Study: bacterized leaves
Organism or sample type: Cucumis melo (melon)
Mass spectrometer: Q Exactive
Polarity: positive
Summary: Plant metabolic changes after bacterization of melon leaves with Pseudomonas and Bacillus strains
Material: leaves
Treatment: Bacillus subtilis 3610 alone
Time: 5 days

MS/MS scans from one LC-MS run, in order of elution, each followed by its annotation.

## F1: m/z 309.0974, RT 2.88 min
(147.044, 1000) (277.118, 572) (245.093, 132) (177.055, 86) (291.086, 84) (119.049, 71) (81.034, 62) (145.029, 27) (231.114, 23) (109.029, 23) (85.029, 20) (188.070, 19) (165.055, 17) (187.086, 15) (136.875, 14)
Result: The ion is C15H17O7+. Estimated probability 0.99.
Annotated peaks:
  291.086: C15H15O6+
  177.055: C10H9O3+
  147.044: C9H7O2+
  119.049: C8H7O+
  81.034: C5H5O+

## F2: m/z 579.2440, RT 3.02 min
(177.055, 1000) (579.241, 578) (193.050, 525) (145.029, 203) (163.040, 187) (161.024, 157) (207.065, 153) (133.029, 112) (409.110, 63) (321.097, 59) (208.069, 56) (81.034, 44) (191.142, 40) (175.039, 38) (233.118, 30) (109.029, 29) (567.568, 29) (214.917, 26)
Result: The ion is C29H39O12+. Estimated probability 0.96.
Annotated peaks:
  579.241: C29H39O12+ precursor
  321.097: C16H17O7+
  207.065: C11H11O4+
  193.050: C10H9O4+
  191.142: C13H19O+
  177.055: C10H9O3+
  163.040: C9H7O3+
  161.024: C9H5O3+
  145.029: C9H5O2+
  133.029: C8H5O2+
  81.034: C5H5O+

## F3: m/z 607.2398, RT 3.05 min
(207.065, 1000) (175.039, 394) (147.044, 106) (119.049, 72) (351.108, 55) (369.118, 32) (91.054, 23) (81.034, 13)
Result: The ion is C30H39O13+. Estimated probability 0.98.
Annotated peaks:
  351.108: C17H19O8+
  207.065: C11H11O4+
  175.039: C10H7O3+
  147.044: C9H7O2+
  119.049: C8H7O+

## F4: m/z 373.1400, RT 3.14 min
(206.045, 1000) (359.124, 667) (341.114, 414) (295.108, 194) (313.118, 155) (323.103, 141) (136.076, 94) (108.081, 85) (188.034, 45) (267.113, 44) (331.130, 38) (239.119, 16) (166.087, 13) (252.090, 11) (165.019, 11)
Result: C19H21N2O6+; most likely C19H20N2O6 as [M+H]+. No structure assigned. Estimated probability 0.86.
Annotated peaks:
  359.124: C18H19N2O6+
  341.114: C18H17N2O5+
  323.103: C18H15N2O4+
  313.118: C17H17N2O4+
  295.108: C17H15N2O3+
  267.113: C16H15N2O2+
  206.045: C10H8NO4+
  188.034: C10H6NO3+
  136.076: C8H10NO+
  108.081: C7H10N+

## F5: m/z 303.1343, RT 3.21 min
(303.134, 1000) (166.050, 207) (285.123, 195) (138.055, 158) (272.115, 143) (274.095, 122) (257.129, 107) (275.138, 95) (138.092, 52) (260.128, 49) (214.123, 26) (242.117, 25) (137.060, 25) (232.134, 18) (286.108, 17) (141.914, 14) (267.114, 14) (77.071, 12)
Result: C16H19N2O4+; most likely C16H18N2O4 as [M+H]+. No structure assigned. Estimated probability 0.86.
Annotated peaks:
  303.134: C16H19N2O4+ precursor
  286.108: C16H16NO4+
  285.123: C16H17N2O3+
  274.095: C14H14N2O4+•
  272.115: C15H16N2O3+•
  267.114: C16H15N2O2+
  260.128: C15H18NO3+
  257.129: C15H17N2O2+
  242.117: C15H16NO2+
  232.134: C14H18NO2+
  214.123: C14H16NO+
  166.050: C8H8NO3+
  138.092: C8H12NO+
  138.055: C7H8NO2+
  137.060: C8H9O2+
  77.071: C2H9N2O+

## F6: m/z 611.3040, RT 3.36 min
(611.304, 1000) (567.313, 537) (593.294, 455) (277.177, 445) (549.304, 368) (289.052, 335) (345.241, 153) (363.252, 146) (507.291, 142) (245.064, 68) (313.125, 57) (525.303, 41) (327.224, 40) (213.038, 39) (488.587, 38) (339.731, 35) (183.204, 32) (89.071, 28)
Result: C29H48NaO12+; most likely C29H48O12 as [M+Na]+. No structure assigned. Likely class: Prenol lipids. Estimated probability 0.98.
Annotated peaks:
  611.304: C29H48NaO12+ precursor
  593.294: C29H46NaO11+
  567.313: C28H48NaO10+
  549.304: C28H46NaO9+
  525.303: C26H46NaO9+
  345.241: C20H34NaO3+
  313.125: C13H22NaO7+
  289.052: C9H14NaO9+
  277.177: C15H26NaO3+
  245.064: C8H14NaO7+

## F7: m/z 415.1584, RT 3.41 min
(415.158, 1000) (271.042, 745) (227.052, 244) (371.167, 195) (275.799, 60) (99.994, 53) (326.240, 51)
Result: C17H28NaO10+; most likely C17H28O10 as [M+Na]+. No structure assigned. Estimated probability 0.92.
Annotated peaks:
  415.158: C17H28NaO10+ precursor
  371.167: C16H28NaO8+
  271.042: C9H12NaO8+
  227.052: C8H12NaO6+
Ranked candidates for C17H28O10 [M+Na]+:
  CCCCCCCC(=O)OC1OC(COC(=O)CC(=O)O)C(O)C(O)C1O (in silico) (0.19)
  none of these (0.81)

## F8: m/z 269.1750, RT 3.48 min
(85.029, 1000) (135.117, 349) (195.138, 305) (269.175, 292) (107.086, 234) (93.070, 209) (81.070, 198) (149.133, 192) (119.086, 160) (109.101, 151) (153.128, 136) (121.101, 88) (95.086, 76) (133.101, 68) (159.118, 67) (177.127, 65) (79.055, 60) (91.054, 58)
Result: The ion is C15H25O4+. Estimated probability 0.99.
Annotated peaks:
  269.175: C15H25O4+ precursor
  195.138: C12H19O2+
  177.127: C12H17O+
  159.118: C12H15+
  153.128: C10H17O+
  149.133: C11H17+
  135.117: C10H15+
  133.101: C10H13+
  121.101: C9H13+
  119.086: C9H11+
  109.101: C8H13+
  107.086: C8H11+
  95.086: C7H11+
  93.070: C7H9+
  91.054: C7H7+
  85.029: C4H5O2+
  81.070: C6H9+
  79.055: C6H7+

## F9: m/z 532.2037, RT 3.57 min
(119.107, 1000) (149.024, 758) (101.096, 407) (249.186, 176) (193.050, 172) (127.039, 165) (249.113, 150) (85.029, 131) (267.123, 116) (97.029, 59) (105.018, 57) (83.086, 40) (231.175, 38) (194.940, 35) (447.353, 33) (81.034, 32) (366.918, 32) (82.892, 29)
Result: C23H34NO13+; most likely C23H30O13 as [M+NH4]+. No structure assigned. Estimated probability 0.86.
Annotated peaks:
  267.123: C14H19O5+
  249.186: C16H25O2+
  249.113: C14H17O4+
  193.050: C10H9O4+
  149.024: C8H5O3+
  127.039: C6H7O3+
  119.107: C6H15O2+
  105.018: C3H5O4+
  101.096: C6H13O+
  97.029: C5H5O2+
  85.029: C4H5O2+
  83.086: C6H11+

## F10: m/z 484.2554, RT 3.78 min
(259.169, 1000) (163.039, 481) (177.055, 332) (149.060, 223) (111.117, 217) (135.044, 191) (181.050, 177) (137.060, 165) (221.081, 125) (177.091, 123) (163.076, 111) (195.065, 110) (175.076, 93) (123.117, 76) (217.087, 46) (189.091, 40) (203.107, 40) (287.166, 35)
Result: C24H38NO9+; most likely C24H34O9 as [M+NH4]+. No structure assigned. Estimated probability 0.98.
Annotated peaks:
  259.169: C17H23O2+
  221.081: C12H13O4+
  217.087: C13H13O3+
  195.065: C10H11O4+
  181.050: C9H9O4+
  177.091: C11H13O2+
  177.055: C10H9O3+
  175.076: C11H11O2+
  163.076: C10H11O2+
  163.039: C9H7O3+
  149.060: C9H9O2+
  137.060: C8H9O2+
  135.044: C8H7O2+
  123.117: C9H15+
  111.117: C8H15+

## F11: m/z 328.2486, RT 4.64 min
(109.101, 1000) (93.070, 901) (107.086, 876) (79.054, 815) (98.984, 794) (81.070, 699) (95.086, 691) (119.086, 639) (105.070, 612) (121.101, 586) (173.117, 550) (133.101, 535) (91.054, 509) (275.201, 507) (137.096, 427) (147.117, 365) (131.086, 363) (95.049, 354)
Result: C18H34NO4+; most likely C18H30O4 as [M+NH4]+. No structure assigned. Estimated probability 0.95.
Annotated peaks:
  275.201: C18H27O2+
  173.117: C9H17O3+
  147.117: C11H15+
  137.096: C9H13O+
  133.101: C10H13+
  131.086: C10H11+
  121.101: C9H13+
  119.086: C9H11+
  109.101: C8H13+
  107.086: C8H11+
  105.070: C8H9+
  95.086: C7H11+
  95.049: C6H7O+
  93.070: C7H9+
  91.054: C7H7+
  81.070: C6H9+
  79.054: C6H7+

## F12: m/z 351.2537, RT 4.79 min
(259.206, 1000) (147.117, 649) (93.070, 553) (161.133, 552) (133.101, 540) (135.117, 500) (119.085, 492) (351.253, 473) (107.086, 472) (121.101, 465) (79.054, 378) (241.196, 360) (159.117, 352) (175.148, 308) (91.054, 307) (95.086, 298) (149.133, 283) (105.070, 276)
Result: The ion is C21H35O4+. Estimated probability 1.00.
Annotated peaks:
  351.253: C21H35O4+ precursor
  259.206: C18H27O+
  241.196: C18H25+
  175.148: C13H19+
  161.133: C12H17+
  159.117: C12H15+
  149.133: C11H17+
  147.117: C11H15+
  135.117: C10H15+
  133.101: C10H13+
  121.101: C9H13+
  119.085: C9H11+
  107.086: C8H11+
  105.070: C8H9+
  95.086: C7H11+
  93.070: C7H9+
  91.054: C7H7+
  79.054: C6H7+

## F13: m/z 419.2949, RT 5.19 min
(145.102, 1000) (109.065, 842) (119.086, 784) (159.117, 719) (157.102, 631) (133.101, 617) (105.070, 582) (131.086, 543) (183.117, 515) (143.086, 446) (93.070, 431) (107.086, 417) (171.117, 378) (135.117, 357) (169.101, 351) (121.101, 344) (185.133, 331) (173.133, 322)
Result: Ion formula probably C29H39O2+. Estimated probability 0.64.
Annotated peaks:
  185.133: C14H17+
  183.117: C14H15+
  173.133: C13H17+
  171.117: C13H15+
  169.101: C13H13+
  159.117: C12H15+
  157.102: C12H13+
  145.102: C11H13+
  143.086: C11H11+
  135.117: C10H15+
  133.101: C10H13+
  131.086: C10H11+
  121.101: C9H13+
  119.086: C9H11+
  109.065: C7H9O+
  107.086: C8H11+
  105.070: C8H9+
  93.070: C7H9+

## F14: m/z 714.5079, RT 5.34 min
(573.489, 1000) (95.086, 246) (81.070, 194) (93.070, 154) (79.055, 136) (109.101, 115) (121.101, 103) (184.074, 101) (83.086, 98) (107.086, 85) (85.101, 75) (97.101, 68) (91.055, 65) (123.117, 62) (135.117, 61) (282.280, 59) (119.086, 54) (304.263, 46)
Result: The ion is C39H73NO8P+. Estimated probability 1.00.
Annotated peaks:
  573.489: C37H65O4+
  304.263: C20H34NO+
  282.280: C18H36NO+
  184.074: C5H15NO4P+
  135.117: C10H15+
  123.117: C9H15+
  121.101: C9H13+
  119.086: C9H11+
  109.101: C8H13+
  107.086: C8H11+
  97.101: C7H13+
  95.086: C7H11+
  93.070: C7H9+
  91.055: C7H7+
  85.101: C6H13+
  83.086: C6H11+
  81.070: C6H9+
  79.055: C6H7+

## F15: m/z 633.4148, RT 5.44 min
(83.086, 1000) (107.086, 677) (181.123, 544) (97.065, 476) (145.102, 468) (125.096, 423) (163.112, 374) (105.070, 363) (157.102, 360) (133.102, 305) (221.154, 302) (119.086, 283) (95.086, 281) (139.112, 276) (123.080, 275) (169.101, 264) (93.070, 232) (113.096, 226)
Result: The ion is C40H57O6+. Estimated probability 0.96.
Annotated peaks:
  221.154: C14H21O2+
  181.123: C11H17O2+
  169.101: C13H13+
  163.112: C11H15O+
  157.102: C12H13+
  145.102: C11H13+
  139.112: C9H15O+
  133.102: C10H13+
  125.096: C8H13O+
  123.080: C8H11O+
  119.086: C9H11+
  113.096: C7H13O+
  107.086: C8H11+
  105.070: C8H9+
  97.065: C6H9O+
  95.086: C7H11+
  93.070: C7H9+
  83.086: C6H11+

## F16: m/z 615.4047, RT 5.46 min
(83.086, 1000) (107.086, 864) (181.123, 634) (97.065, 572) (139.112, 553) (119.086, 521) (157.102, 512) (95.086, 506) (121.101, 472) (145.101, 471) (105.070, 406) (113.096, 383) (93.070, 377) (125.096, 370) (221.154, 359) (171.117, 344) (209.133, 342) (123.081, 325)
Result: The ion is C40H55O5+. This ion alone may not settle the call. Estimated probability 0.93.
Annotated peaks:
  221.154: C14H21O2+
  209.133: C16H17+
  181.123: C11H17O2+
  171.117: C13H15+
  157.102: C12H13+
  145.101: C11H13+
  139.112: C9H15O+
  125.096: C8H13O+
  123.081: C8H11O+
  121.101: C9H13+
  119.086: C9H11+
  113.096: C7H13O+
  107.086: C8H11+
  105.070: C8H9+
  97.065: C6H9O+
  95.086: C7H11+
  93.070: C7H9+
  83.086: C6H11+

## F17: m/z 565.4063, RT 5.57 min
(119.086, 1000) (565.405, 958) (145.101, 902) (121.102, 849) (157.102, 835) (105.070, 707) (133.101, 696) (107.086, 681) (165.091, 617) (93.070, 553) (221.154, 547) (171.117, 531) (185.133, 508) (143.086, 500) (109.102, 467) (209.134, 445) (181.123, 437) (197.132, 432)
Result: The ion is C40H53O2+. Likely class: Prenol lipids. Estimated probability 0.99.
Annotated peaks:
  565.405: C40H53O2+ precursor
  221.154: C14H21O2+
  197.132: C15H17+
  185.133: C14H17+
  181.123: C11H17O2+
  171.117: C13H15+
  165.091: C10H13O2+
  157.102: C12H13+
  145.101: C11H13+
  143.086: C11H11+
  133.101: C10H13+
  121.102: C9H13+
  119.086: C9H11+
  109.102: C8H13+
  107.086: C8H11+
  105.070: C8H9+
  93.070: C7H9+

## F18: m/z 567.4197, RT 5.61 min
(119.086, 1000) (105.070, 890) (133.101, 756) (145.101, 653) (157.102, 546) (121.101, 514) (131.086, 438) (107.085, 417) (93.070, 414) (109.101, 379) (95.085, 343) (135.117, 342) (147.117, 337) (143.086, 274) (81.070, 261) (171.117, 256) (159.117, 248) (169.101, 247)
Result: The ion is C40H55O2+. Likely class: Prenol lipids. Estimated probability 1.00.
Annotated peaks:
  171.117: C13H15+
  169.101: C13H13+
  159.117: C12H15+
  157.102: C12H13+
  147.117: C11H15+
  145.101: C11H13+
  143.086: C11H11+
  135.117: C10H15+
  133.101: C10H13+
  131.086: C10H11+
  121.101: C9H13+
  119.086: C9H11+
  109.101: C8H13+
  107.085: C8H11+
  105.070: C8H9+
  95.085: C7H11+
  93.070: C7H9+
  81.070: C6H9+

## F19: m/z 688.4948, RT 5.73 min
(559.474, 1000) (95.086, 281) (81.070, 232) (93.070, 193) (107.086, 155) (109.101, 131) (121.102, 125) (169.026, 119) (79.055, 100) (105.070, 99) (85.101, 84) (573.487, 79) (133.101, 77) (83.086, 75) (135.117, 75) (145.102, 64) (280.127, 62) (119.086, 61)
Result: The ion is C37H71NO8P+. Likely class: Glycerophospholipids. Estimated probability 0.98.
Annotated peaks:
  559.474: C36H63O4+
  169.026: C4H10O5P+
  145.102: C11H13+
  135.117: C10H15+
  133.101: C10H13+
  121.102: C9H13+
  119.086: C9H11+
  109.101: C8H13+
  107.086: C8H11+
  105.070: C8H9+
  95.086: C7H11+
  93.070: C7H9+
  85.101: C6H13+
  83.086: C6H11+
  81.070: C6H9+
  79.055: C6H7+

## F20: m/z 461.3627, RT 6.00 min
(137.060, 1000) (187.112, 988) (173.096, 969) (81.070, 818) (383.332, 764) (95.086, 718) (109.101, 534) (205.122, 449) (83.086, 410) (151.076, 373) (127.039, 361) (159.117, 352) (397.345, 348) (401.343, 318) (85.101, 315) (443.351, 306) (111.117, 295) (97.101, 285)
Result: The ion is C29H49O4+. Estimated probability 0.97.
Annotated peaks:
  443.351: C29H47O3+
  401.343: C27H45O2+
  397.345: C28H45O+
  383.332: C27H43O+
  205.122: C13H17O2+
  187.112: C13H15O+
  173.096: C12H13O+
  159.117: C12H15+
  151.076: C9H11O2+
  137.060: C8H9O2+
  127.039: C6H7O3+
  111.117: C8H15+
  109.101: C8H13+
  97.101: C7H13+
  95.086: C7H11+
  85.101: C6H13+
  83.086: C6H11+
  81.070: C6H9+

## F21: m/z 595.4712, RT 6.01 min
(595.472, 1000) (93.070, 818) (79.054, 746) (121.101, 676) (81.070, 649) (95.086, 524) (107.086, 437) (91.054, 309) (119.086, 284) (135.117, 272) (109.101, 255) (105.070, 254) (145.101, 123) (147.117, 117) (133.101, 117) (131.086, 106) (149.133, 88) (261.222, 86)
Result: The ion is C39H63O4+. Likely class: Glycerolipids. Estimated probability 1.00.
Annotated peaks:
  595.472: C39H63O4+ precursor
  261.222: C18H29O+
  149.133: C11H17+
  147.117: C11H15+
  145.101: C11H13+
  135.117: C10H15+
  133.101: C10H13+
  131.086: C10H11+
  121.101: C9H13+
  119.086: C9H11+
  109.101: C8H13+
  107.086: C8H11+
  105.070: C8H9+
  95.086: C7H11+
  93.070: C7H9+
  91.054: C7H7+
  81.070: C6H9+
  79.054: C6H7+

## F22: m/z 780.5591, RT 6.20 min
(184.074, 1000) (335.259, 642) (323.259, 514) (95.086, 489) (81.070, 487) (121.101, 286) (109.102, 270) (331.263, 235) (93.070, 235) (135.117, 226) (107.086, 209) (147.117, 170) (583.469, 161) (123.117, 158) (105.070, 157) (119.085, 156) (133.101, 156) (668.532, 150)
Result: Head-group and chain ions give monogalactosyldiacylglycerol: MGDG 17:2_18:3, C44H74O10, [M+NH4]+.
Annotated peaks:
  335.259: C21H35O3+
  331.263: C22H35O2+
  323.259: C20H35O3+
  147.117: C11H15+
  135.117: C10H15+
  133.101: C10H13+
  123.117: C9H15+
  121.101: C9H13+
  119.085: C9H11+
  109.102: C8H13+
  107.086: C8H11+
  105.070: C8H9+
  95.086: C7H11+
  93.070: C7H9+
  81.070: C6H9+

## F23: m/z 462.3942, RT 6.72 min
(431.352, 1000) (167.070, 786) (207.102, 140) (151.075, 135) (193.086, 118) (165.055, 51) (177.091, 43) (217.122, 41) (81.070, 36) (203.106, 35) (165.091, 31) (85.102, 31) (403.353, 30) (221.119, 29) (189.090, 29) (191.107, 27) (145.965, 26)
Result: Best formula C29H51NO3 as [M+H]+; not identified further.
Annotated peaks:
  431.352: C28H47O3+
  217.122: C14H17O2+
  207.102: C12H15O3+
  193.086: C11H13O3+
  177.091: C11H13O2+
  167.070: C9H11O3+
  165.055: C9H9O3+
  151.075: C9H11O2+

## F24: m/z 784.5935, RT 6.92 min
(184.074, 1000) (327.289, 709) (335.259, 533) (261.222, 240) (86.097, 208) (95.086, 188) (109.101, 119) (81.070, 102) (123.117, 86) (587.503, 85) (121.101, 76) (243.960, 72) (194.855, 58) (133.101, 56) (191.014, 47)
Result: Level 4: C44H82NO10+.
Annotated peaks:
  587.503: C38H67O4+
  335.259: C21H35O3+
  327.289: C20H39O3+
  261.222: C18H29O+
  184.074: C9H12O4+•
  133.101: C10H13+
  123.117: C9H15+
  121.101: C9H13+
  109.101: C8H13+
  95.086: C7H11+
  86.097: C5H12N+
  81.070: C6H9+

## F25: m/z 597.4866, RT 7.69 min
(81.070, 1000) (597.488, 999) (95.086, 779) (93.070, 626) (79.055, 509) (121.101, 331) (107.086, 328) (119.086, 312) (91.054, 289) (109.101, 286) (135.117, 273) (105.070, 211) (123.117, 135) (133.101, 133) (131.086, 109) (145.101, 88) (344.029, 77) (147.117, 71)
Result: The ion is C39H65O4+. Likely class: Glycerolipids. Estimated probability 1.00.
Annotated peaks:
  597.488: C39H65O4+ precursor
  147.117: C11H15+
  145.101: C11H13+
  135.117: C10H15+
  133.101: C10H13+
  131.086: C10H11+
  123.117: C9H15+
  121.101: C9H13+
  119.086: C9H11+
  109.101: C8H13+
  107.086: C8H11+
  105.070: C8H9+
  95.086: C7H11+
  93.070: C7H9+
  91.054: C7H7+
  81.070: C6H9+
  79.055: C6H7+

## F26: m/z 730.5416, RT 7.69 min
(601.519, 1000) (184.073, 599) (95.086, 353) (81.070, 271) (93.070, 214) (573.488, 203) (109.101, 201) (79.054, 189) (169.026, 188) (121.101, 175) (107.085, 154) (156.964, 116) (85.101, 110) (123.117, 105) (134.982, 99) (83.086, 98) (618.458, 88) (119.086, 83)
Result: Fragments are those of a phosphatidylcholine. Mass fits PC 32:2, C40H76NO8P, as [M+H]+.
Annotated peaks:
  601.519: C39H69O4+
  573.488: C37H65O4+
  184.073: C5H15NO4P+
  169.026: C4H10O5P+
  123.117: C9H15+
  121.101: C9H13+
  119.086: C9H11+
  109.101: C8H13+
  107.085: C8H11+
  95.086: C7H11+
  93.070: C7H9+
  85.101: C6H13+
  83.086: C6H11+
  81.070: C6H9+
  79.054: C6H7+

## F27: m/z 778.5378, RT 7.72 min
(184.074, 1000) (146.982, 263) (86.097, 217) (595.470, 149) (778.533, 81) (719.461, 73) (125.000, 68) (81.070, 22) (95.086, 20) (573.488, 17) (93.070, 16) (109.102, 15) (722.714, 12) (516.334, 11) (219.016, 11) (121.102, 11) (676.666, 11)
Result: The ion is C42H78NNaO8P+. Likely class: Glycerophospholipids. Estimated probability 0.97.
Annotated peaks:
  778.533: C42H78NNaO8P+ precursor
  719.461: C39H69NaO8P+
  146.982: C2H5NaO4P+
  86.097: C5H12N+
